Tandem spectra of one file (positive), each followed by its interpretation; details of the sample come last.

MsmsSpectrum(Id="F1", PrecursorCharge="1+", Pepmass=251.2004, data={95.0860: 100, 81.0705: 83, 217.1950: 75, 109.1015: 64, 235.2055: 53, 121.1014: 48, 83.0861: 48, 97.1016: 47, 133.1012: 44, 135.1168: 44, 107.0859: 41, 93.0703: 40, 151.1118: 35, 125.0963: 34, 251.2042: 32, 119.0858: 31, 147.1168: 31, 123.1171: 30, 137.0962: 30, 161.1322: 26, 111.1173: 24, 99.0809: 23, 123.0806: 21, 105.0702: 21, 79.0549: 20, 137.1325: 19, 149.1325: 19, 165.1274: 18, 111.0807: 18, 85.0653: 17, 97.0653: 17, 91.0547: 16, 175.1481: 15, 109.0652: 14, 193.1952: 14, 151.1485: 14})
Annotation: Ion formula C16H27O2+; adduct and structure open. (p = 1.00). Observed at 312 s.
Peaks: m/z 193.1952 C14H25+ loss of C2H2O2; m/z 175.1481 C13H19+ loss of C3H8O2; m/z 165.1274 C11H17O+ loss of C5H10O; m/z 161.1322 C12H17+ loss of C4H10O2; m/z 151.1485 C11H19+; m/z 151.1118 C10H15O+; m/z 149.1325 C11H17+; m/z 147.1168 C11H15+; m/z 137.1325 C10H17+; m/z 137.0962 C9H13O+; m/z 135.1168 C10H15+; m/z 133.1012 C10H13+; m/z 123.1171 C9H15+; m/z 121.1014 C9H13+; m/z 119.0858 C9H11+; m/z 111.1173 C8H15+; m/z 111.0807 C7H11O+; m/z 109.1015 C8H13+; m/z 109.0652 C7H9O+; m/z 107.0859 C8H11+; m/z 105.0702 C8H9+; m/z 99.0809 C6H11O+; m/z 97.1016 C7H13+; m/z 97.0653 C6H9O+; m/z 95.0860 C7H11+; m/z 93.0703 C7H9+; m/z 91.0547 C7H7+; m/z 85.0653 C5H9O+; m/z 83.0861 C6H11+; m/z 81.0705 C6H9+; m/z 79.0549 C6H7+

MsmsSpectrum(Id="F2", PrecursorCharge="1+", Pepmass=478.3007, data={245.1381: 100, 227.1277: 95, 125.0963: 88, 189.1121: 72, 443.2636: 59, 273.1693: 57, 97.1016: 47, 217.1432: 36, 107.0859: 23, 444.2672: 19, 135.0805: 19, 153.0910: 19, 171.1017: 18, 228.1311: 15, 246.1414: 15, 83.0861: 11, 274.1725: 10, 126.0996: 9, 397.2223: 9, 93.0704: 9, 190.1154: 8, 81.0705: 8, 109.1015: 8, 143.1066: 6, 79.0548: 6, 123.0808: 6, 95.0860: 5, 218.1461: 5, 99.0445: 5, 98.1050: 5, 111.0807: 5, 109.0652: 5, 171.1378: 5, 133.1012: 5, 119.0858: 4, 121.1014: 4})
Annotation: Likely formula C23H40O9 ([M+NH4]+, ion C23H44NO9+). Class: Glycerolipids. (p = 0.98). Observed at 291 s.
Ranked candidates for C23H40O9 [M+NH4]+: 0.08 CCOC(=O)CCCCCCCC(=O)OCC(O)COC(=O)CCCCCCCC(=O)O (in silico); 0.06 CCOC(=O)CCCCCCCC(=O)OCC(CO)OC(=O)CCCCCCCC(=O)O (in silico); 0.03 CCOC(=O)CCCCCCCC(=O)OC(CO)COC(=O)CCCCCCCC(=O)O (in silico); 0.83 something else
Peaks: m/z 443.2636 C23H39O8+ loss of H2O + NH3; m/z 397.2223 C21H33O7+ loss of C2H11NO2; m/z 273.1693 C14H25O5+; m/z 245.1381 C12H21O5+; m/z 227.1277 C12H19O4+; m/z 217.1432 C11H21O4+; m/z 189.1121 C9H17O4+; m/z 171.1378 C10H19O2+; m/z 171.1017 C9H15O3+; m/z 153.0910 C9H13O2+; m/z 143.1066 C8H15O2+; m/z 135.0805 C9H11O+; m/z 133.1012 C10H13+; m/z 121.1014 C9H13+; m/z 119.0858 C9H11+; m/z 111.0807 C7H11O+; m/z 109.1015 C8H13+; m/z 109.0652 C7H9O+; m/z 107.0859 C8H11+; m/z 99.0445 C5H7O2+; m/z 97.1016 C7H13+; m/z 95.0860 C7H11+; m/z 93.0704 C7H9+; m/z 83.0861 C6H11+; m/z 81.0705 C6H9+; m/z 79.0548 C6H7+

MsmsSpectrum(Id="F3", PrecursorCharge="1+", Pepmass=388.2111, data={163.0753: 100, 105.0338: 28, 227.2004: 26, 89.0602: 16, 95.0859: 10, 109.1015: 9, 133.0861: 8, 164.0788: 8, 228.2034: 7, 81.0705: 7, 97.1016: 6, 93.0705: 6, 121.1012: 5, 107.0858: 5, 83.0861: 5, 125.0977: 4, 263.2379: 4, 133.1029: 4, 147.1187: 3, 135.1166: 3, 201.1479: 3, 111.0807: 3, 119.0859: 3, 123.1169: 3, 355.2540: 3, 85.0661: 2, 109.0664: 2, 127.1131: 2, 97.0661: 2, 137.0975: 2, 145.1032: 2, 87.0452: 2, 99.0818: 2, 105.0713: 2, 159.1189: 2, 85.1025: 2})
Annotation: Ion formula C22H30NO5+; adduct and structure open. (p = 0.98). Observed at 320 s.
Peaks: m/z 163.0753 C10H11O2+; m/z 121.1012 C9H13+; m/z 109.1015 C8H13+; m/z 107.0858 C8H11+; m/z 105.0338 C7H5O+; m/z 97.1016 C7H13+; m/z 95.0859 C7H11+; m/z 93.0705 C7H9+; m/z 83.0861 C6H11+; m/z 81.0705 C6H9+

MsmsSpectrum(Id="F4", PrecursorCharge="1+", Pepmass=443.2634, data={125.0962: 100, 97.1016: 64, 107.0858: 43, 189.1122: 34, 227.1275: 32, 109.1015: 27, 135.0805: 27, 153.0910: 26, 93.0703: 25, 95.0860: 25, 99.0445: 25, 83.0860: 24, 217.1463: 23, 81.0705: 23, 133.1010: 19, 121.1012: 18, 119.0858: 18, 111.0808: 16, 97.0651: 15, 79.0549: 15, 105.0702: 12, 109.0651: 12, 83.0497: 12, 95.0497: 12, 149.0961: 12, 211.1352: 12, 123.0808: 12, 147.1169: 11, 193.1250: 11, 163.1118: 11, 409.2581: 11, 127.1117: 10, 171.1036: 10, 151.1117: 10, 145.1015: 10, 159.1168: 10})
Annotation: Ion formula C23H39O8+; adduct and structure open. (p = 0.94) Co-elutes with F2, which gives this ion as a fragment: possibly formed in the source. Observed at 293 s.
Peaks: m/z 227.1275 C12H19O4+; m/z 189.1122 C9H17O4+; m/z 163.1118 C11H15O+; m/z 159.1168 C12H15+; m/z 153.0910 C9H13O2+; m/z 151.1117 C10H15O+; m/z 149.0961 C10H13O+; m/z 147.1169 C11H15+; m/z 145.1015 C11H13+; m/z 135.0805 C9H11O+; m/z 133.1010 C10H13+; m/z 127.1117 C8H15O+; m/z 121.1012 C9H13+; m/z 119.0858 C9H11+; m/z 111.0808 C7H11O+; m/z 109.1015 C8H13+; m/z 109.0651 C7H9O+; m/z 107.0858 C8H11+; m/z 105.0702 C8H9+; m/z 99.0445 C5H7O2+; m/z 97.1016 C7H13+; m/z 97.0651 C6H9O+; m/z 95.0860 C7H11+; m/z 95.0497 C6H7O+; m/z 93.0703 C7H9+; m/z 83.0860 C6H11+; m/z 83.0497 C5H7O+; m/z 81.0705 C6H9+; m/z 79.0549 C6H7+

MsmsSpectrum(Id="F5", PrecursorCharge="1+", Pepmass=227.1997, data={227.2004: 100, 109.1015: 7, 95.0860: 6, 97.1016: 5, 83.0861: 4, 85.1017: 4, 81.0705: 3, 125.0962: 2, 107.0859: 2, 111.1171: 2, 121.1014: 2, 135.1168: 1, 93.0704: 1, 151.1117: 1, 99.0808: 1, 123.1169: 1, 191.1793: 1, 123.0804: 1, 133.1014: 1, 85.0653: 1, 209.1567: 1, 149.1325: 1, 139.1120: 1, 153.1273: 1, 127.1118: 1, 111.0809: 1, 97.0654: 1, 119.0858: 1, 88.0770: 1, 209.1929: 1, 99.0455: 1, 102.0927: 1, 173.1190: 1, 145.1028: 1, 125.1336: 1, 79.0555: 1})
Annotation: Ion formula C14H27O2+; adduct and structure open. Possibly formed in the source. (p = 1.00). Observed at 325 s.
Peaks: m/z 227.2004 C14H27O2+ (precursor); m/z 191.1793 C14H23+ loss of 2 H2O; m/z 153.1273 C10H17O+ loss of C4H10O; m/z 149.1325 C11H17+ loss of C3H10O2; m/z 139.1120 C9H15O+ loss of C5H12O; m/z 127.1118 C8H15O+; m/z 125.1336 C9H17+; m/z 123.1169 C9H15+; m/z 121.1014 C9H13+; m/z 119.0858 C9H11+; m/z 111.1171 C8H15+; m/z 111.0809 C7H11O+; m/z 109.1015 C8H13+; m/z 107.0859 C8H11+; m/z 99.0808 C6H11O+; m/z 97.1016 C7H13+; m/z 97.0654 C6H9O+; m/z 95.0860 C7H11+; m/z 93.0704 C7H9+; m/z 85.1017 C6H13+; m/z 85.0653 C5H9O+; m/z 83.0861 C6H11+; m/z 81.0705 C6H9+

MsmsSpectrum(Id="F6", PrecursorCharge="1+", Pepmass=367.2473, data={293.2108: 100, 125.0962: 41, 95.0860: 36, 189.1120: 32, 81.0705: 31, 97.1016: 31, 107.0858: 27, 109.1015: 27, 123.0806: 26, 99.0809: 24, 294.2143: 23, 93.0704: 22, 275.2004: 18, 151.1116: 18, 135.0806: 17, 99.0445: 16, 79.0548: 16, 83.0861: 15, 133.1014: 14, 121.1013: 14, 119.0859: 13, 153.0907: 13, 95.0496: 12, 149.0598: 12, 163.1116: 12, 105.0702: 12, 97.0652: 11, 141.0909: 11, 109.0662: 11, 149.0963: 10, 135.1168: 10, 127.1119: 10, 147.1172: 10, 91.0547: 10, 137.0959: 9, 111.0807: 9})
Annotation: Best ion formula, uncertain: C21H35O5+. (p = 0.85). Observed at 296 s.
Peaks: m/z 293.2108 C18H29O3+ loss of C3H6O2; m/z 275.2004 C18H27O2+ loss of C3H8O3; m/z 189.1120 C9H17O4+; m/z 163.1116 C11H15O+; m/z 153.0907 C9H13O2+; m/z 151.1116 C10H15O+; m/z 149.0963 C10H13O+; m/z 149.0598 C9H9O2+; m/z 147.1172 C11H15+; m/z 141.0909 C8H13O2+; m/z 137.0959 C9H13O+; m/z 135.1168 C10H15+; m/z 135.0806 C9H11O+; m/z 133.1014 C10H13+; m/z 127.1119 C8H15O+; m/z 121.1013 C9H13+; m/z 119.0859 C9H11+; m/z 111.0807 C7H11O+; m/z 109.1015 C8H13+; m/z 107.0858 C8H11+; m/z 105.0702 C8H9+; m/z 99.0809 C6H11O+; m/z 99.0445 C5H7O2+; m/z 97.1016 C7H13+; m/z 97.0652 C6H9O+; m/z 95.0860 C7H11+; m/z 95.0496 C6H7O+; m/z 93.0704 C7H9+; m/z 91.0547 C7H7+; m/z 83.0861 C6H11+; m/z 81.0705 C6H9+; m/z 79.0548 C6H7+

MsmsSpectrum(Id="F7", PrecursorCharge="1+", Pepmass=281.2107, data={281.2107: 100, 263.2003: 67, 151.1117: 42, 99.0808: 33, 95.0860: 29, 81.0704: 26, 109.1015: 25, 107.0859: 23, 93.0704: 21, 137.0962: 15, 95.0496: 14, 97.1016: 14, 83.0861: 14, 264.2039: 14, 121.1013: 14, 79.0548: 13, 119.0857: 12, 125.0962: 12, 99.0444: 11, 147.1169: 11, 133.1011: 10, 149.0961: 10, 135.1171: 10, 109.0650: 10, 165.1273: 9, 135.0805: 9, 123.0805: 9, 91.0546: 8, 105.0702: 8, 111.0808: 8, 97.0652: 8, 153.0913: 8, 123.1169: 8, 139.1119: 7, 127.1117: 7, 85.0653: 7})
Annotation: Likely formula C17H28O3 ([M+H]+, ion C17H29O3+). (p = 0.97). Observed at 297 s.
Peaks: m/z 281.2107 C17H29O3+ (precursor); m/z 263.2003 C17H27O2+ loss of H2O; m/z 165.1273 C11H17O+; m/z 153.0913 C9H13O2+; m/z 151.1117 C10H15O+; m/z 149.0961 C10H13O+; m/z 147.1169 C11H15+; m/z 139.1119 C9H15O+; m/z 137.0962 C9H13O+; m/z 135.1171 C10H15+; m/z 135.0805 C9H11O+; m/z 133.1011 C10H13+; m/z 127.1117 C8H15O+; m/z 123.1169 C9H15+; m/z 121.1013 C9H13+; m/z 119.0857 C9H11+; m/z 111.0808 C7H11O+; m/z 109.1015 C8H13+; m/z 109.0650 C7H9O+; m/z 107.0859 C8H11+; m/z 105.0702 C8H9+; m/z 99.0808 C6H11O+; m/z 99.0444 C5H7O2+; m/z 97.1016 C7H13+; m/z 97.0652 C6H9O+; m/z 95.0860 C7H11+; m/z 95.0496 C6H7O+; m/z 93.0704 C7H9+; m/z 91.0546 C7H7+; m/z 85.0653 C5H9O+; m/z 83.0861 C6H11+; m/z 81.0704 C6H9+; m/z 79.0548 C6H7+

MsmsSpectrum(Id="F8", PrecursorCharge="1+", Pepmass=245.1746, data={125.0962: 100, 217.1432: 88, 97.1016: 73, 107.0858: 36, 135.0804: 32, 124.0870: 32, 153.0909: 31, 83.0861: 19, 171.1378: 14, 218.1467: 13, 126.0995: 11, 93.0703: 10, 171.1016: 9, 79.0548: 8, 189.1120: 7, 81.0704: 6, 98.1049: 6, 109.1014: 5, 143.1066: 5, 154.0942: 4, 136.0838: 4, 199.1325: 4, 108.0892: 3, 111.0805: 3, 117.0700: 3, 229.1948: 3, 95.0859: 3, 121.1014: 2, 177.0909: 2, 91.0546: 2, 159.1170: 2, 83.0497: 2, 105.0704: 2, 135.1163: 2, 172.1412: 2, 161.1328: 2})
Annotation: Neutral formula C13H24O4 ([M+H]+); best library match Diethyl azelate, SMILES CCOC(=O)CCCCCCCC(=O)OCC. Regioisomers cannot be ruled out by MS2. Observed at 311 s.
Peaks: m/z 217.1432 C11H21O4+ loss of C2H4; m/z 199.1325 C11H19O3+ loss of C2H6O; m/z 171.1378 C10H19O2+ loss of C3H6O2; m/z 171.1016 C9H15O3+ loss of C4H10O; m/z 143.1066 C8H15O2+; m/z 111.0805 C7H11O+; m/z 109.1014 C8H13+; m/z 107.0858 C8H11+; m/z 97.1016 C7H13+; m/z 95.0859 C7H11+; m/z 93.0703 C7H9+; m/z 91.0546 C7H7+; m/z 83.0861 C6H11+; m/z 83.0497 C5H7O+; m/z 81.0704 C6H9+

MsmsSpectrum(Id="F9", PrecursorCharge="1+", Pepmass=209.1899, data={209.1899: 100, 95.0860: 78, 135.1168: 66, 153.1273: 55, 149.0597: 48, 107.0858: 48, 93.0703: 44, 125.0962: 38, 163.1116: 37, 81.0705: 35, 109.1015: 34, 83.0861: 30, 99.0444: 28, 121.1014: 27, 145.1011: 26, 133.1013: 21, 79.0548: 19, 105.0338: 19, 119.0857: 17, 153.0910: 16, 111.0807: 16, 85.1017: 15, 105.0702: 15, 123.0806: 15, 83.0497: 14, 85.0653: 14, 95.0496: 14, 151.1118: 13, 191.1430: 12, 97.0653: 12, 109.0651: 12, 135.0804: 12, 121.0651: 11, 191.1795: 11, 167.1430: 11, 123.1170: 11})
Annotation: Ion formula C14H25O+; adduct and structure open. (p = 1.00). Observed at 282 s.
Peaks: m/z 209.1899 C14H25O+ (precursor); m/z 191.1795 C14H23+ loss of H2O; m/z 167.1430 C11H19O+ loss of C3H6; m/z 153.1273 C10H17O+ loss of C4H8; m/z 151.1118 C10H15O+ loss of C4H10; m/z 135.1168 C10H15+ loss of C4H10O; m/z 123.1170 C9H15+ loss of C5H10O; m/z 121.1014 C9H13+ loss of C5H12O; m/z 111.0807 C7H11O+ loss of C7H14; m/z 109.1015 C8H13+; m/z 109.0651 C7H9O+; m/z 107.0858 C8H11+; m/z 105.0702 C8H9+; m/z 97.0653 C6H9O+; m/z 95.0860 C7H11+; m/z 95.0496 C6H7O+; m/z 93.0703 C7H9+; m/z 85.1017 C6H13+; m/z 85.0653 C5H9O+; m/z 83.0861 C6H11+; m/z 83.0497 C5H7O+; m/z 81.0705 C6H9+; m/z 79.0548 C6H7+

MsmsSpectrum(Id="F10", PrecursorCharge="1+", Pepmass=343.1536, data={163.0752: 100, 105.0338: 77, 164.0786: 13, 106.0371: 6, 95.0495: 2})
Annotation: Ion formula C20H23O5+; adduct and structure open. Class: Benzene and substituted derivatives. Possibly formed in the source. (p = 1.00). Observed at 317 s.
Peaks: m/z 163.0752 C10H11O2+; m/z 105.0338 C7H5O+

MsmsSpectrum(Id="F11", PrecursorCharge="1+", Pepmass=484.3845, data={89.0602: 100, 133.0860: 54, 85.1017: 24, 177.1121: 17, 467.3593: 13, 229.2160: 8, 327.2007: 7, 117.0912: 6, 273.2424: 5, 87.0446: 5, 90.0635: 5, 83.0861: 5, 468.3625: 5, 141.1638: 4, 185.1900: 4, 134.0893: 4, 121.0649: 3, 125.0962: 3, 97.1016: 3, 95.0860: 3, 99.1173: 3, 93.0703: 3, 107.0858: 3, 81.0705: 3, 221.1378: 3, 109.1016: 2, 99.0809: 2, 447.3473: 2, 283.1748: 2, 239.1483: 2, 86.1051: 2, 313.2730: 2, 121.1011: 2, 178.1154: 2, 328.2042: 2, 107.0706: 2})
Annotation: Likely formula C24H50O8 ([M+NH4]+, ion C24H54NO8+). Class: Organooxygen compounds. (p = 0.96). Observed at 315 s.
Ranked candidates for C24H50O8 [M+NH4]+: 0.63 CCCCCCCCCCOCCOCCOCCOCCOCCOCCOCCO; 0.37 something else
Peaks: m/z 467.3593 C24H51O8+ loss of NH3; m/z 327.2007 C14H31O8+; m/z 229.2160 C14H29O2+; m/z 177.1121 C8H17O4+; m/z 133.0860 C6H13O3+; m/z 117.0912 C6H13O2+; m/z 89.0602 C4H9O2+; m/z 87.0446 C4H7O2+; m/z 85.1017 C6H13+; m/z 83.0861 C6H11+

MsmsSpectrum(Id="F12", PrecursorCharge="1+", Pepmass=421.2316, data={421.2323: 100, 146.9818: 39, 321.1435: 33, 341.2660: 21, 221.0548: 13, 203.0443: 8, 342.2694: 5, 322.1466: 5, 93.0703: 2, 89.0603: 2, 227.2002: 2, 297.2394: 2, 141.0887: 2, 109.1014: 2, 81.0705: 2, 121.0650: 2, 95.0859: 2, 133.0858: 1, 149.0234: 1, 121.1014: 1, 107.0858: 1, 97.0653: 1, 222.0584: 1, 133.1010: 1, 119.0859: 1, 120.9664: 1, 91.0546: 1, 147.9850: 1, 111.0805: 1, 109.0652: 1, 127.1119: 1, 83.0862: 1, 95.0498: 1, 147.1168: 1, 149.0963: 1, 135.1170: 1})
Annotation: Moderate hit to Tri(butoxyethyl)phosphate, CCCCOCCOP(=O)(OCCOCCCC)OCCOCCCC; C18H39O7P as [M+Na]+. The formula is firmer than the structure. Class: Organic phosphoric acids and derivatives. Observed at 320 s.
Peaks: m/z 421.2323 C18H39NaO7P+ (precursor); m/z 321.1435 C12H27NaO6P+; m/z 221.0548 C6H15NaO5P+; m/z 203.0443 C6H13NaO4P+; m/z 146.9818 C2H5NaO4P+; m/z 141.0887 C6H14NaO2+

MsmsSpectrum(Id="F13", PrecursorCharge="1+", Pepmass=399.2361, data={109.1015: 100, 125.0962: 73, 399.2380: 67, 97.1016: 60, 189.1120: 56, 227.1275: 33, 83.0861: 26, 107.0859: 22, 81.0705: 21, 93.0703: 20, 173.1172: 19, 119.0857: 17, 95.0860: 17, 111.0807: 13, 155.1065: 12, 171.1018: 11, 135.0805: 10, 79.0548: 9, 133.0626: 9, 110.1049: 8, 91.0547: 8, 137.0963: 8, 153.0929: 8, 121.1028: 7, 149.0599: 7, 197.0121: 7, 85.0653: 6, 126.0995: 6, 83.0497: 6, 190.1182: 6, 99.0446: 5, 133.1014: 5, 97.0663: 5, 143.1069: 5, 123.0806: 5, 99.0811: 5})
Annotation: Ion formula C21H35O7+; adduct and structure open. Possibly formed in the source. (p = 0.94). Observed at 302 s.
Peaks: m/z 399.2380 C21H35O7+ (precursor); m/z 227.1275 C12H19O4+; m/z 189.1120 C9H17O4+; m/z 173.1172 C9H17O3+; m/z 171.1018 C9H15O3+; m/z 155.1065 C9H15O2+; m/z 149.0599 C9H9O2+; m/z 143.1069 C8H15O2+; m/z 137.0963 C9H13O+; m/z 135.0805 C9H11O+; m/z 133.1014 C10H13+; m/z 119.0857 C9H11+; m/z 111.0807 C7H11O+; m/z 109.1015 C8H13+; m/z 107.0859 C8H11+; m/z 99.0811 C6H11O+; m/z 99.0446 C5H7O2+; m/z 97.1016 C7H13+; m/z 95.0860 C7H11+; m/z 93.0703 C7H9+; m/z 91.0547 C7H7+; m/z 85.0653 C5H9O+; m/z 83.0861 C6H11+; m/z 83.0497 C5H7O+; m/z 81.0705 C6H9+; m/z 79.0548 C6H7+

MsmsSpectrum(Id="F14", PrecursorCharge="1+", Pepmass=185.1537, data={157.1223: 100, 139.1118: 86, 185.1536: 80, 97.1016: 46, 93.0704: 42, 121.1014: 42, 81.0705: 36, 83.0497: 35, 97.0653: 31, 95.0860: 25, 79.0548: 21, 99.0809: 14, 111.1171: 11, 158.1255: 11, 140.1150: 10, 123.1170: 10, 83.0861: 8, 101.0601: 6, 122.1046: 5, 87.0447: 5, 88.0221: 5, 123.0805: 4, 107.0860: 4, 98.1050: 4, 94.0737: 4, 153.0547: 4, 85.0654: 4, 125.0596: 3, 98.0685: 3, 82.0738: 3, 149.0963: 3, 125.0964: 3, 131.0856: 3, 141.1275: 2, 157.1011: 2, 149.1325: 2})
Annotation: Ion formula C11H21O2+; adduct and structure open. (p = 0.99). Observed at 308 s.
Peaks: m/z 185.1536 C11H21O2+ (precursor); m/z 157.1223 C9H17O2+ loss of C2H4; m/z 139.1118 C9H15O+ loss of C2H6O; m/z 123.1170 C9H15+ loss of C2H6O2; m/z 121.1014 C9H13+ loss of C2H8O2; m/z 111.1171 C8H15+ loss of C3H6O2; m/z 107.0860 C8H11+ loss of C3H10O2; m/z 101.0601 C5H9O2+ loss of C6H12; m/z 99.0809 C6H11O+ loss of C5H10O; m/z 97.1016 C7H13+ loss of C4H8O2; m/z 97.0653 C6H9O+ loss of C5H12O; m/z 95.0860 C7H11+ loss of C4H10O2; m/z 93.0704 C7H9+ loss of C4H12O2; m/z 87.0447 C4H7O2+ loss of C7H14; m/z 83.0861 C6H11+; m/z 83.0497 C5H7O+; m/z 81.0705 C6H9+; m/z 79.0548 C6H7+

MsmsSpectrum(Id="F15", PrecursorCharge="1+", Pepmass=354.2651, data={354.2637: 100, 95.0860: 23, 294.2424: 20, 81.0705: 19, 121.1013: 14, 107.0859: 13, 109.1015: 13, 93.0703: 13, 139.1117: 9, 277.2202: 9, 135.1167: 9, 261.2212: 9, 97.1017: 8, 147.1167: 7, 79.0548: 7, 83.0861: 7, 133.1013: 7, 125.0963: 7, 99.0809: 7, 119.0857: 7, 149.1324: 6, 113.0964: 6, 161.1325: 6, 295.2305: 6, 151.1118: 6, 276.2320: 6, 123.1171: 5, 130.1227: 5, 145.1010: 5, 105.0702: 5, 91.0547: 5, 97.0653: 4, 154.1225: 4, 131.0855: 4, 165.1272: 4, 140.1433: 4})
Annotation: Ion formula C20H36NO4+; adduct and structure open. (p = 0.99). Observed at 305 s.
Peaks: m/z 354.2637 C20H36NO4+ (precursor); m/z 294.2424 C18H32NO2+ loss of C2H4O2; m/z 276.2320 C18H30NO+ loss of C2H6O3; m/z 261.2212 C18H29O+ loss of C2H7NO3; m/z 165.1272 C11H17O+; m/z 161.1325 C12H17+; m/z 154.1225 C9H16NO+; m/z 151.1118 C10H15O+; m/z 149.1324 C11H17+; m/z 147.1167 C11H15+; m/z 145.1010 C11H13+; m/z 140.1433 C9H18N+; m/z 139.1117 C9H15O+; m/z 135.1167 C10H15+; m/z 133.1013 C10H13+; m/z 131.0855 C10H11+; m/z 130.1227 C7H16NO+; m/z 123.1171 C9H15+; m/z 121.1013 C9H13+; m/z 119.0857 C9H11+; m/z 113.0964 C7H13O+; m/z 109.1015 C8H13+; m/z 107.0859 C8H11+; m/z 105.0702 C8H9+; m/z 99.0809 C6H11O+; m/z 97.1017 C7H13+; m/z 97.0653 C6H9O+; m/z 95.0860 C7H11+; m/z 93.0703 C7H9+; m/z 91.0547 C7H7+; m/z 83.0861 C6H11+; m/z 81.0705 C6H9+; m/z 79.0548 C6H7+

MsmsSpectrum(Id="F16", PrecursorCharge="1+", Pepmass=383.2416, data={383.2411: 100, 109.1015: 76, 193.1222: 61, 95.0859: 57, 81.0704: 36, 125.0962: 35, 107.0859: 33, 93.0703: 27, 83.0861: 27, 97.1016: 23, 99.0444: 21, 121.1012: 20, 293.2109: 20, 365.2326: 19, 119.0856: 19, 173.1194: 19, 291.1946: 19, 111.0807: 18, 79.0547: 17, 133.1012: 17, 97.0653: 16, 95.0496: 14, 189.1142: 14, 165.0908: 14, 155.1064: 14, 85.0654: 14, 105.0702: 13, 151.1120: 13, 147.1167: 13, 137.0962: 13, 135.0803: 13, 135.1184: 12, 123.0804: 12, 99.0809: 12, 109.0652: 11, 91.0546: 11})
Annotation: Formula only (level 4): ion C21H35O6+; adduct uncertain. Observed at 300 s.
Peaks: m/z 383.2411 C21H35O6+ (precursor); m/z 365.2326 C21H33O5+ loss of H2O; m/z 293.2109 C18H29O3+ loss of C3H6O3; m/z 291.1946 C18H27O3+ loss of C3H8O3; m/z 193.1222 C12H17O2+; m/z 165.0908 C10H13O2+; m/z 155.1064 C9H15O2+; m/z 151.1120 C10H15O+; m/z 147.1167 C11H15+; m/z 137.0962 C9H13O+; m/z 135.0803 C9H11O+; m/z 133.1012 C10H13+; m/z 121.1012 C9H13+; m/z 119.0856 C9H11+; m/z 111.0807 C7H11O+; m/z 109.1015 C8H13+; m/z 109.0652 C7H9O+; m/z 107.0859 C8H11+; m/z 105.0702 C8H9+; m/z 99.0809 C6H11O+; m/z 99.0444 C5H7O2+; m/z 97.1016 C7H13+; m/z 97.0653 C6H9O+; m/z 95.0859 C7H11+; m/z 95.0496 C6H7O+; m/z 93.0703 C7H9+; m/z 91.0546 C7H7+; m/z 85.0654 C5H9O+; m/z 83.0861 C6H11+; m/z 81.0704 C6H9+; m/z 79.0547 C6H7+

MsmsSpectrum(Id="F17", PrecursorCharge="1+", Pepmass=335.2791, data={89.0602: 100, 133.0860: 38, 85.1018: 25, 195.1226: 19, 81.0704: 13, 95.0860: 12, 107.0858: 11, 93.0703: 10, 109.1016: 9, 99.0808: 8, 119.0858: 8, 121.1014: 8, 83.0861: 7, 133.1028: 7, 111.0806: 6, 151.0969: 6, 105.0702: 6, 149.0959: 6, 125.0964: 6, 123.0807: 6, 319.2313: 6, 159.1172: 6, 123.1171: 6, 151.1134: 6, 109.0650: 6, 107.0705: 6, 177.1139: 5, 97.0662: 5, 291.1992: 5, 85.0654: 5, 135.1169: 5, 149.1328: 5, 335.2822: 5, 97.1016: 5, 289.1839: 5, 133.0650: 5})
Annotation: Likely formula C18H38O5 ([M+H]+, ion C18H39O5+). Class: Organooxygen compounds. (p = 0.93). Observed at 317 s.
Ranked candidates for C18H38O5 [M+H]+: 0.30 2-[2-[2-(2-decoxyethoxy)ethoxy]ethoxy]ethanol, CCCCCCCCCCOCCOCCOCCOCCO; 0.07 2-[2-[2-[2-(3-methylnonoxy)ethoxy]ethoxy]ethoxy]ethanol, CCCCCCC(C)CCOCCOCCOCCOCCO; 0.06 2-[2-[2-[2-(8-methylnonoxy)ethoxy]ethoxy]ethoxy]ethanol, CC(C)CCCCCCCOCCOCCOCCOCCO; 0.03 2-[2-[2-[2-(7-methylnonoxy)ethoxy]ethoxy]ethoxy]ethanol, CCC(C)CCCCCCOCCOCCOCCOCCO; 0.54 something else
Peaks: m/z 335.2822 C18H39O5+ (precursor); m/z 195.1226 C8H19O5+; m/z 159.1172 C12H15+; m/z 151.0969 C6H15O4+; m/z 149.1328 C11H17+; m/z 149.0959 C10H13O+; m/z 135.1169 C10H15+; m/z 123.1171 C9H15+; m/z 121.1014 C9H13+; m/z 119.0858 C9H11+; m/z 111.0806 C7H11O+; m/z 109.1016 C8H13+; m/z 109.0650 C7H9O+; m/z 107.0858 C8H11+; m/z 107.0705 C4H11O3+; m/z 105.0702 C8H9+; m/z 99.0808 C6H11O+; m/z 97.1016 C7H13+; m/z 95.0860 C7H11+; m/z 93.0703 C7H9+; m/z 85.1018 C6H13+; m/z 85.0654 C5H9O+; m/z 83.0861 C6H11+; m/z 81.0704 C6H9+

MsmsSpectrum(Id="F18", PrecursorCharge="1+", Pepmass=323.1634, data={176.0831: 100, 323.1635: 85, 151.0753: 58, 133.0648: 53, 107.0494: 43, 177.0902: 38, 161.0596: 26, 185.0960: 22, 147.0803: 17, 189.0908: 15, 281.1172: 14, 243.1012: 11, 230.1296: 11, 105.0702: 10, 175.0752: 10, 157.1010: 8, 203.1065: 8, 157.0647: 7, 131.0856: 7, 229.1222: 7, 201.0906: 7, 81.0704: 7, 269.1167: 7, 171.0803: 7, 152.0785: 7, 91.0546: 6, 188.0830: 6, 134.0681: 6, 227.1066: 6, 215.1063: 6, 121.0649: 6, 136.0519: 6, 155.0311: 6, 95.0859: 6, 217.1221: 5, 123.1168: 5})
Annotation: Formula only (level 4): ion C21H23O3+; adduct uncertain. Observed at 298 s.
Peaks: m/z 323.1635 C21H23O3+ (precursor); m/z 281.1172 C18H17O3+ loss of C3H6; m/z 269.1167 C17H17O3+ loss of C4H6; m/z 243.1012 C15H15O3+ loss of C6H8; m/z 230.1296 C15H18O2+•; m/z 229.1222 C15H17O2+ loss of C6H6O; m/z 227.1066 C15H15O2+ loss of C6H8O; m/z 217.1221 C14H17O2+; m/z 215.1063 C14H15O2+; m/z 203.1065 C13H15O2+; m/z 201.0906 C13H13O2+; m/z 189.0908 C12H13O2+; m/z 185.0960 C13H13O+; m/z 177.0902 C11H13O2+; m/z 176.0831 C11H12O2+•; m/z 175.0752 C11H11O2+; m/z 171.0803 C12H11O+; m/z 161.0596 C10H9O2+; m/z 157.1010 C12H13+; m/z 157.0647 C11H9O+; m/z 151.0753 C9H11O2+; m/z 147.0803 C10H11O+; m/z 133.0648 C9H9O+; m/z 131.0856 C10H11+; m/z 123.1168 C9H15+; m/z 121.0649 C8H9O+; m/z 107.0494 C7H7O+; m/z 105.0702 C8H9+; m/z 95.0859 C7H11+; m/z 91.0546 C7H7+; m/z 81.0704 C6H9+

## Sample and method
Listed for the study as a whole: Homo sapiens, environmental samples
Mass spectrometer: Orbitrap (Q-Exactive)
Study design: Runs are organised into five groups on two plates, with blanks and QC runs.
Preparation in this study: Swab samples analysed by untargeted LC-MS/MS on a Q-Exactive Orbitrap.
Material: swab
